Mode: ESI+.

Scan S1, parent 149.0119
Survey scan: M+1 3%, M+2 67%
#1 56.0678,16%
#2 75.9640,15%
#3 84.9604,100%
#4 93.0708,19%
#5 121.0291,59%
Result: Unknown. Retention 837 s. CE 30.

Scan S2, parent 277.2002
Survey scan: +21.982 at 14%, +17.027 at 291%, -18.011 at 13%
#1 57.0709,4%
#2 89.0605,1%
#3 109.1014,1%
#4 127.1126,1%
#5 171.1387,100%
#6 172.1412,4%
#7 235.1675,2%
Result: Ion C14H29O5+, likely [M+H]+ of C14H28O5; structure open. Likely class: Fatty Acyls. Retention 840 s. CE 30.
Possible structures for C14H28O5 [M+H]+ (probability): 2-[2-(2-hydroxyethoxy)ethoxy]ethyl octanoate, CCCCCCCC(=O)OCCOCCOCCO: 46% | none of these: 54%
Annotated peaks: m/z 171.1387 C10H19O2+

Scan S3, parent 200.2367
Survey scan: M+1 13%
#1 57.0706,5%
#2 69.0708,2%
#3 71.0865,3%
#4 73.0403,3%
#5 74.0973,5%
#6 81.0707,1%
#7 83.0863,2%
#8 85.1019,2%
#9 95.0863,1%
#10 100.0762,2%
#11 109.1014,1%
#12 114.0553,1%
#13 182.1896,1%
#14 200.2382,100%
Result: Composition C13H30N+; not identified further. Retention 843 s. CE 30.
Annotated peaks: m/z 57.0706 C4H9+ | m/z 69.0708 C5H9+ | m/z 71.0865 C5H11+ | m/z 83.0863 C6H11+ | m/z 85.1019 C6H13+ | m/z 200.2382 C13H30N+ (precursor)

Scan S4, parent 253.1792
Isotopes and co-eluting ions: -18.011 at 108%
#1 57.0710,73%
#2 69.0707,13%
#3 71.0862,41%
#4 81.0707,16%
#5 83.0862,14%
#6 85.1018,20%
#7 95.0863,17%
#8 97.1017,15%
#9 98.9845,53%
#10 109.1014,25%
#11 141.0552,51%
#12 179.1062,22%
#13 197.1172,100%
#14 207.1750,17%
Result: Ion C15H25O3+, likely [M+H]+ of C15H24O3; structure open. Retention 847 s. CE 30.
Annotated peaks: m/z 57.0710 C4H9+ | m/z 69.0707 C5H9+ | m/z 71.0862 C5H11+ | m/z 81.0707 C6H9+ | m/z 83.0862 C6H11+ | m/z 85.1018 C6H13+ | m/z 95.0863 C7H11+ | m/z 97.1017 C7H13+ | m/z 109.1014 C8H13+ | m/z 141.0552 C7H9O3+ | m/z 197.1172 C11H17O3+ loss of C4H8 | m/z 207.1750 C14H23O+ loss of CH2O2

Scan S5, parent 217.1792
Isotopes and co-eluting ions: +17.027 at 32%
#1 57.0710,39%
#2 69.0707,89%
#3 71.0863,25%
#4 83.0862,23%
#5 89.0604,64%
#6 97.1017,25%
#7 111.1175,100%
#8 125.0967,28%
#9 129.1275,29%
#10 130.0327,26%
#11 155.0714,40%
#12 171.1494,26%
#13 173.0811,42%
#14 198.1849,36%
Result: Ion C12H25O3+, likely [M+H]+ of C12H24O3; structure open. Retention 849 s. CE 30.
Annotated peaks: m/z 57.0710 C4H9+ | m/z 69.0707 C5H9+ | m/z 71.0863 C5H11+ | m/z 83.0862 C6H11+ | m/z 97.1017 C7H13+ | m/z 111.1175 C8H15+ | m/z 129.1275 C8H17O+ loss of C4H8O2

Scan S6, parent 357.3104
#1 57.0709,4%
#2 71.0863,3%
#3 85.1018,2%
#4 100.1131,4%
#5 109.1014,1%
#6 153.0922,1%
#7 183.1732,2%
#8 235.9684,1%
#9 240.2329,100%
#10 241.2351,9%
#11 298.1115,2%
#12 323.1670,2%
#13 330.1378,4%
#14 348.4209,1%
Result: Composition C20H41N2O3+; not identified further. Retention 853 s. CE 30.
Possible structures for C20H41N2O3 [M]+ (probability): CCCCCCCCCCCC(=O)NCCC[N+](C)(C)CC(=O)OC: 30% | CCCCCCCCCCCC(=O)NCCC[N+](C)(C)CCC(=O)O (in silico): 5% | CCCCCCCCCCCC(=O)NCCC[N+](C)(C)C(C)C(=O)O (in silico): 3% | none of these: 62%
Annotated peaks: m/z 240.2329 C15H30NO+

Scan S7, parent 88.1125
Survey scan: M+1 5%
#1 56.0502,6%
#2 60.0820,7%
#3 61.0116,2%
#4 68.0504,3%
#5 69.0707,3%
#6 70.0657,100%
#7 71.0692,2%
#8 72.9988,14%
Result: No annotation. Retention 855 s. CE 30.

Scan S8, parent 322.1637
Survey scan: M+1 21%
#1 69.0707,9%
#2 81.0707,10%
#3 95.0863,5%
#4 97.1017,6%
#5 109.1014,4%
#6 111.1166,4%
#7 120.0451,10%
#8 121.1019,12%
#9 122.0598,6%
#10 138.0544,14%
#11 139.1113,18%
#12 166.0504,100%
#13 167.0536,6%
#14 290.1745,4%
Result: Composition C17H24NO5+; not identified further. Retention 863 s. CE 30.
Annotated peaks: m/z 69.0707 C5H9+ | m/z 81.0707 C6H9+ | m/z 95.0863 C7H11+ | m/z 97.1017 C7H13+ | m/z 111.1166 C8H15+ | m/z 120.0451 C7H6NO+ | m/z 121.1019 C9H13+ | m/z 122.0598 C7H8NO+ | m/z 139.1113 C9H15O+ | m/z 166.0504 C8H8NO3+

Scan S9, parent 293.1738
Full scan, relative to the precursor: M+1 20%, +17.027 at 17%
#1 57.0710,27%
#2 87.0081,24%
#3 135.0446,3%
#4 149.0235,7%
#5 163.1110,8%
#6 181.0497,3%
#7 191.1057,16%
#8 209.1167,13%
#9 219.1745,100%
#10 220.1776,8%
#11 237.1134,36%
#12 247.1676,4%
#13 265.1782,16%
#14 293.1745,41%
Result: Ion C17H25O4+, likely [M+H]+ of C17H24O4; structure open. Retention 864 s. CE 30.
Possible structures for C17H24O4 [M+H]+ (probability): 3-(3,5-ditert-butyl-4-hydroxyphenyl)-2-oxopropanoic acid, CC(C)(C)c1cc(CC(=O)C(=O)O)cc(C(C)(C)C)c1O: 48% | none of these: 52%
Annotated peaks: m/z 57.0710 C4H9+ | m/z 87.0081 C3H3O3+ | m/z 149.0235 C8H5O3+ | m/z 219.1745 C15H23O+ loss of C2H2O3 | m/z 237.1134 C13H17O4+ loss of C4H8 | m/z 293.1745 C17H25O4+ (precursor)

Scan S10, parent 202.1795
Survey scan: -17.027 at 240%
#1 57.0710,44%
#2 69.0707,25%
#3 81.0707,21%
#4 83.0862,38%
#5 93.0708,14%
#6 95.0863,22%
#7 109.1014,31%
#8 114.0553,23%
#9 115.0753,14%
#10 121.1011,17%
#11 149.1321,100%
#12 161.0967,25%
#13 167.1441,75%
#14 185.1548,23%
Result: Ion C11H24NO2+, likely [M+NH4]+ of C11H20O2; structure open. Retention 869 s. CE 30.
Possible structures for C11H20O2 [M+NH4]+ (probability): CCCCCCC1(C)CCC(=O)O1: 8% | gamma-Undecalactone, CCCCCCCC1CCC(=O)O1: 6% | 5-Hexyl-4-methyldihydrofuran-2(3H)-one, CCCCCCC1OC(=O)CC1C: 4% | none of these: 82%
Annotated peaks: m/z 57.0710 C4H9+ | m/z 69.0707 C5H9+ | m/z 81.0707 C6H9+ | m/z 83.0862 C6H11+ | m/z 93.0708 C7H9+ | m/z 95.0863 C7H11+ | m/z 109.1014 C8H13+ loss of C3H11NO2 | m/z 115.0753 C6H11O2+ loss of C5H13N | m/z 121.1011 C9H13+ loss of C2H11NO2 | m/z 149.1321 C11H17+ loss of 2 H2O + NH3 | m/z 167.1441 C11H19O+ loss of H2O + NH3 | m/z 185.1548 C11H21O2+ loss of NH3

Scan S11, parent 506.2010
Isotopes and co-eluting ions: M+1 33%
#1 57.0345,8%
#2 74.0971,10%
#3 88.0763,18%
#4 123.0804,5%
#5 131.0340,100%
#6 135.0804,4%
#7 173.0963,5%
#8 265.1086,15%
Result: Tentative composition C25H32NO10+. Likely class: Benzene and substituted derivatives. Retention 871 s. CE 30.
Annotated peaks: m/z 57.0345 C3H5O+ | m/z 123.0804 C8H11O+ | m/z 131.0340 C5H7O4+ | m/z 135.0804 C9H11O+ | m/z 173.0963 C12H13O+ | m/z 265.1086 C14H17O5+

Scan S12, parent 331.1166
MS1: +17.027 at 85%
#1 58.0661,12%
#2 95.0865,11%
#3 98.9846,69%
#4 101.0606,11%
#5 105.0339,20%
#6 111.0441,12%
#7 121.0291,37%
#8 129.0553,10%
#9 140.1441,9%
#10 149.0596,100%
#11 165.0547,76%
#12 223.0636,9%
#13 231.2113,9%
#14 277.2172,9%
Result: Ion C18H19O6+, likely [M+H]+ of C18H18O6; structure open. Retention 873 s. CE 30.
Possible structures for C18H18O6 [M+H]+ (probability): O=C(OCCOCCOC(=O)c1ccc(O)cc1)c1ccccc1 (in silico): 7% | O=C(OCCOCCOC(=O)c1ccccc1O)c1ccccc1 (in silico): 3% | none of these: 90%
Annotated peaks: m/z 95.0865 C7H11+ | m/z 101.0606 C5H9O2+ | m/z 105.0339 C7H5O+ | m/z 111.0441 C6H7O2+ | m/z 121.0291 C7H5O2+ | m/z 129.0553 C6H9O3+ | m/z 149.0596 C9H9O2+ | m/z 165.0547 C9H9O3+

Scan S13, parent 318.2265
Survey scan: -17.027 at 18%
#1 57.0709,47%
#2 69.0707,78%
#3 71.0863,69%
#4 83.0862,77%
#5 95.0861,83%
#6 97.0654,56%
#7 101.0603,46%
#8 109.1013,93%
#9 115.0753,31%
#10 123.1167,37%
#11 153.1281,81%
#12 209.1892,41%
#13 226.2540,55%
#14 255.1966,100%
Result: Composition C16H32NO5+; not identified further. Retention 874 s. CE 30.
Annotated peaks: m/z 57.0709 C4H9+ | m/z 69.0707 C5H9+ | m/z 71.0863 C5H11+ | m/z 83.0862 C6H11+ | m/z 95.0861 C7H11+ | m/z 97.0654 C6H9O+ | m/z 101.0603 C5H9O2+ | m/z 109.1013 C8H13+ | m/z 115.0753 C6H11O2+ | m/z 123.1167 C9H15+ | m/z 153.1281 C10H17O+ | m/z 255.1966 C15H27O3+ loss of CH5NO2

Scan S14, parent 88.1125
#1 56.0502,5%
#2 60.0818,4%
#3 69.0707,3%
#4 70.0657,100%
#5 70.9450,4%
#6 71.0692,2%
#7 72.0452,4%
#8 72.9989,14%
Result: No annotation. Retention 876 s. CE 30.

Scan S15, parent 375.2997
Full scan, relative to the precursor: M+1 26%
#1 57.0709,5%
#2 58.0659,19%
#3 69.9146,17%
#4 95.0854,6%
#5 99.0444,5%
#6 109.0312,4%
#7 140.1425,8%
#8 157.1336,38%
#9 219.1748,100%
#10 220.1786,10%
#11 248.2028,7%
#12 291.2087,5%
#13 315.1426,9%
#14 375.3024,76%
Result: Composition C23H39N2O2+; not identified further. Retention 879 s. CE 30.
Annotated peaks: m/z 57.0709 C4H9+ | m/z 58.0659 C3H8N+ | m/z 95.0854 C7H11+ | m/z 99.0444 C5H7O2+ | m/z 157.1336 C8H17N2O+ | m/z 219.1748 C15H23O+ | m/z 291.2087 C17H27N2O2+ loss of C6H12 | m/z 375.3024 C23H39N2O2+ (precursor)

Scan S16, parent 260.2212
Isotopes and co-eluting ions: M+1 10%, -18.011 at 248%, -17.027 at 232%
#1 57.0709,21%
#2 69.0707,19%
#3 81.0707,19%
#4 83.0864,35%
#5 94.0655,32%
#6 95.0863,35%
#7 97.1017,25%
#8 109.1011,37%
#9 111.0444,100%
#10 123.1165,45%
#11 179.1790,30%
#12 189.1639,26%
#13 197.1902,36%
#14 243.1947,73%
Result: Composition C14H30NO3+; not identified further. Retention 884 s. CE 30.
Annotated peaks: m/z 57.0709 C4H9+ | m/z 69.0707 C5H9+ | m/z 81.0707 C6H9+ | m/z 83.0864 C6H11+ | m/z 95.0863 C7H11+ | m/z 97.1017 C7H13+ | m/z 109.1011 C8H13+ | m/z 111.0444 C6H7O2+ | m/z 123.1165 C9H15+ | m/z 189.1639 C14H21+ loss of H9NO3 | m/z 197.1902 C13H25O+ loss of CH5NO2

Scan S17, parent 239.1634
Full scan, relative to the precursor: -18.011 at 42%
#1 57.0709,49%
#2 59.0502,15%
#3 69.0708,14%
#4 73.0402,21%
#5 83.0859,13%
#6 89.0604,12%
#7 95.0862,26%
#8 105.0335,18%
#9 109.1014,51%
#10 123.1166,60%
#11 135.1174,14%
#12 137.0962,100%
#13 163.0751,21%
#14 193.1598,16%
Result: Ion C14H23O3+, likely [M+H]+ of C14H22O3; structure open. Retention 884 s. CE 30.
Annotated peaks: m/z 57.0709 C4H9+ | m/z 59.0502 C3H7O+ | m/z 69.0708 C5H9+ | m/z 83.0859 C6H11+ | m/z 95.0862 C7H11+ | m/z 105.0335 C7H5O+ | m/z 109.1014 C8H13+ | m/z 123.1166 C9H15+ | m/z 135.1174 C10H15+ | m/z 137.0962 C9H13O+ | m/z 193.1598 C13H21O+ loss of CH2O2

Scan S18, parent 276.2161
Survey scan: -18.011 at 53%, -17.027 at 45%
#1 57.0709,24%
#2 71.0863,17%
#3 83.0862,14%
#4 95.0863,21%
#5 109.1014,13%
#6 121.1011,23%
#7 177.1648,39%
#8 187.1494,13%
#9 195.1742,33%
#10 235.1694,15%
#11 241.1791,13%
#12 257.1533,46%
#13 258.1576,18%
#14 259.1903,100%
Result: Ion C14H30NO4+, likely [M+NH4]+ of C14H26O4; structure open. Retention 891 s. CE 30.
Possible structures for C14H26O4 [M+NH4]+ (probability): Tetradecanedioic acid, O=C(O)CCCCCCCCCCCCC(=O)O: 28% | none of these: 72%
Annotated peaks: m/z 57.0709 C4H9+ | m/z 71.0863 C5H11+ | m/z 83.0862 C6H11+ | m/z 95.0863 C7H11+ | m/z 109.1014 C8H13+ | m/z 121.1011 C9H13+ | m/z 177.1648 C13H21+ loss of CH9NO4 | m/z 187.1494 C14H19+ loss of H11NO4 | m/z 195.1742 C13H23O+ loss of CH7NO3 | m/z 259.1903 C14H27O4+ loss of NH3

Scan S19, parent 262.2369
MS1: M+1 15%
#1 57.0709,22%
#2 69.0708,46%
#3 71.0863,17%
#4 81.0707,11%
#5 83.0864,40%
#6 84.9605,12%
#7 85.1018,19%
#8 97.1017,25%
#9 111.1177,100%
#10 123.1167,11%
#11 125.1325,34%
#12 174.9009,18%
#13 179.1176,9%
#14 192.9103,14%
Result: Ion C14H32NO3+, likely [M+NH4]+ of C14H28O3; structure open. Retention 892 s. CE 30.
Annotated peaks: m/z 57.0709 C4H9+ | m/z 69.0708 C5H9+ | m/z 71.0863 C5H11+ | m/z 81.0707 C6H9+ | m/z 83.0864 C6H11+ | m/z 85.1018 C6H13+ | m/z 97.1017 C7H13+ | m/z 111.1177 C8H15+ | m/z 123.1167 C9H15+ | m/z 125.1325 C9H17+

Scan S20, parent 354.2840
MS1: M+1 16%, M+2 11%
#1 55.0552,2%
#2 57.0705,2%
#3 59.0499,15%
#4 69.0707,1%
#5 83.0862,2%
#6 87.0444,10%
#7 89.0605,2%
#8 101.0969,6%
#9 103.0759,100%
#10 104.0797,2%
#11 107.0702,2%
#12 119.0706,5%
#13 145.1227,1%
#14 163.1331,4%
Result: Ion C17H40NO6+, likely [M+NH4]+ of C17H36O6; structure open. Likely class: Organooxygen compounds. Retention 895 s. CE 30.
Possible structures for C17H36O6 [M+NH4]+ (probability): CCCCOCCOCCOCOCCOCCOCCCC: 42% | none of these: 58%
Annotated peaks: m/z 59.0499 C3H7O+ | m/z 87.0444 C4H7O2+ | m/z 101.0969 C6H13O+ | m/z 103.0759 C5H11O2+ | m/z 119.0706 C5H11O3+

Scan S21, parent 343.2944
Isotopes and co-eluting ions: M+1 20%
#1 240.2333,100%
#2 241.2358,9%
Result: Composition C19H39N2O3+; not identified further. Likely class: Carboxylic acids and derivatives. Retention 896 s. CE 30.
Annotated peaks: m/z 240.2333 C15H30NO+

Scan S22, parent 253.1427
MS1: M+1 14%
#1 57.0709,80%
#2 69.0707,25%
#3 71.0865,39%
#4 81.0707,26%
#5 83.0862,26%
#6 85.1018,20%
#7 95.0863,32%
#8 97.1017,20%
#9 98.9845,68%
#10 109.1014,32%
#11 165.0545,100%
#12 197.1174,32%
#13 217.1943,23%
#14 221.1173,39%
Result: Ion C14H21O4+, likely [M+H]+ of C14H20O4; structure open. Retention 897 s. CE 30.
Annotated peaks: m/z 57.0709 C4H9+ | m/z 69.0707 C5H9+ | m/z 71.0865 C5H11+ | m/z 81.0707 C6H9+ | m/z 83.0862 C6H11+ | m/z 85.1018 C6H13+ | m/z 95.0863 C7H11+ | m/z 97.1017 C7H13+ | m/z 109.1014 C8H13+ | m/z 165.0545 C9H9O3+ loss of C5H12O | m/z 197.1174 C11H17O3+ loss of C3H4O | m/z 221.1173 C13H17O3+ loss of CH4O

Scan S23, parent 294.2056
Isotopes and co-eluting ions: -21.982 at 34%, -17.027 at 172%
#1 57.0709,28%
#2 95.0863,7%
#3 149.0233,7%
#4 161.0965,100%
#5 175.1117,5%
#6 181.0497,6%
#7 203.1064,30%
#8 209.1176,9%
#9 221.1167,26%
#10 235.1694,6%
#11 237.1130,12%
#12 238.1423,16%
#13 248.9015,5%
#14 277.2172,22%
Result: Ion C17H28NO3+, likely [M+NH4]+ of C17H24O3; structure open. Retention 899 s. CE 30.
Annotated peaks: m/z 57.0709 C4H9+ | m/z 95.0863 C7H11+ | m/z 149.0233 C8H5O3+ | m/z 161.0965 C11H13O+ | m/z 175.1117 C12H15O+ | m/z 209.1176 C12H17O3+ loss of C5H11N | m/z 235.1694 C15H23O2+ loss of C2H5NO

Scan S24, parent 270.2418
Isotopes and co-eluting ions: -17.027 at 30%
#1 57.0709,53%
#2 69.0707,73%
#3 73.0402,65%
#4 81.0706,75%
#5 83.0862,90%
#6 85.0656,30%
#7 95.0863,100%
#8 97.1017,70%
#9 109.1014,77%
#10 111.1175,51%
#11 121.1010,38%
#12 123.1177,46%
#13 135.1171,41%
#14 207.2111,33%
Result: Composition C16H32NO2+; not identified further. Retention 902 s. CE 30.
Annotated peaks: m/z 57.0709 C4H9+ | m/z 69.0707 C5H9+ | m/z 81.0706 C6H9+ | m/z 83.0862 C6H11+ | m/z 85.0656 C5H9O+ | m/z 95.0863 C7H11+ | m/z 97.1017 C7H13+ | m/z 109.1014 C8H13+ | m/z 111.1175 C8H15+ | m/z 121.1010 C9H13+ | m/z 123.1177 C9H15+ | m/z 135.1171 C10H15+ | m/z 207.2111 C15H27+ loss of CH5NO2

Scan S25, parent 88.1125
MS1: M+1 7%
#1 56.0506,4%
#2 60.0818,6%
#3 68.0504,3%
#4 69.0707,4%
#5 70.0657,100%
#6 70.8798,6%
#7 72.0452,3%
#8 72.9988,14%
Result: No annotation. Retention 907 s. CE 30.

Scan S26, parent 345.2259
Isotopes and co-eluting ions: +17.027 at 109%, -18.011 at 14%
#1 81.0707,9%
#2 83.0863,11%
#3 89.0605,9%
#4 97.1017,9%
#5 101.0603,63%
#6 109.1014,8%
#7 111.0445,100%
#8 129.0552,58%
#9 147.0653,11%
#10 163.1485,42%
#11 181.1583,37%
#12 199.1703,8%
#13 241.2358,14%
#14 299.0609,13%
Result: Ion C18H33O6+, likely [M+H]+ of C18H32O6; structure open. Retention 908 s. CE 30.
Possible structures for C18H32O6 [M+H]+ (probability): O=C(O)CCCCCCCCCCCOC(=O)CCCCC(=O)O (in silico): 13% | none of these: 87%
Annotated peaks: m/z 81.0707 C6H9+ | m/z 83.0863 C6H11+ | m/z 89.0605 C4H9O2+ | m/z 97.1017 C7H13+ | m/z 101.0603 C5H9O2+ | m/z 109.1014 C8H13+ | m/z 111.0445 C6H7O2+ | m/z 129.0552 C6H9O3+ | m/z 147.0653 C6H11O4+ | m/z 163.1485 C12H19+ | m/z 199.1703 C12H23O2+

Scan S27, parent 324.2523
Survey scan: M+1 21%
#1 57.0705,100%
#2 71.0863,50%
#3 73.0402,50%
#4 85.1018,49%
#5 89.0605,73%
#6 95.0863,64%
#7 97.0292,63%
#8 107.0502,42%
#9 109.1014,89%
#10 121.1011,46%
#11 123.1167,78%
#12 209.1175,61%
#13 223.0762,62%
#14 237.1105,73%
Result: Composition C19H34NO3+; not identified further. Retention 909 s. CE 30.
Annotated peaks: m/z 57.0705 C4H9+ | m/z 71.0863 C5H11+ | m/z 85.1018 C6H13+ | m/z 95.0863 C7H11+ | m/z 97.0292 C5H5O2+ | m/z 107.0502 C7H7O+ | m/z 109.1014 C8H13+ | m/z 121.1011 C9H13+ | m/z 123.1167 C9H15+ | m/z 209.1175 C12H17O3+

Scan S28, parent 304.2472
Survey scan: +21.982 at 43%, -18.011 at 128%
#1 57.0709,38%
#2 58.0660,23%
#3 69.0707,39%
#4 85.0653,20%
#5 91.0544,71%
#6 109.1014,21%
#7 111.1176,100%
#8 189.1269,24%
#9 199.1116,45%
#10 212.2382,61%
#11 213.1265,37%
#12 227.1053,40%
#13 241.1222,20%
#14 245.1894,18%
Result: Composition C16H34NO4+; not identified further. Retention 910 s. CE 30.
Annotated peaks: m/z 57.0709 C4H9+ | m/z 69.0707 C5H9+ | m/z 85.0653 C5H9O+ | m/z 91.0544 C7H7+ | m/z 109.1014 C8H13+ | m/z 111.1176 C8H15+ | m/z 212.2382 C14H30N+ loss of C2H4O4

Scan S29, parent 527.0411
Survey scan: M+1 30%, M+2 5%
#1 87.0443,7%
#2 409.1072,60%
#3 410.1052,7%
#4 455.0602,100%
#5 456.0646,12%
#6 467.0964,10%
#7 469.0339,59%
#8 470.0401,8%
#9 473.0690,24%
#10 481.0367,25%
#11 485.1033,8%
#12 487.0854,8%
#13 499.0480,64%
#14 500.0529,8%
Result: Not annotated. Retention 911 s. CE 30.

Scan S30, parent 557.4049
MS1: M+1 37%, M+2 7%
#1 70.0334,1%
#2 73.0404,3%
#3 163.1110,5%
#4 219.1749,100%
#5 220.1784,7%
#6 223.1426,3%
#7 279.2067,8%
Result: Composition C32H53N4O4+; not identified further. Likely class: Benzene and substituted derivatives. Retention 916 s. CE 30.
Possible structures for C16H26N2O2 [2M+H]+ (probability): (3,5-ditert-butyl-4-hydroxyphenyl)methylurea, CC(C)(C)c1cc(CNC(N)=O)cc(C(C)(C)C)c1O: 29% | CN(Cc1cc(C(C)(C)C)c(O)c(C(C)(C)C)c1)N=O (in silico): 10% | none of these: 61%
Annotated peaks: m/z 219.1749 C15H23O+

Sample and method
Organism: Homo sapiens
Acquired on: Agilent 6545 QTOF
Extract: 80% methanol
Strain: MDA-MB-231
Material: breast cancer cells
Genotype: control (empty vector)
Run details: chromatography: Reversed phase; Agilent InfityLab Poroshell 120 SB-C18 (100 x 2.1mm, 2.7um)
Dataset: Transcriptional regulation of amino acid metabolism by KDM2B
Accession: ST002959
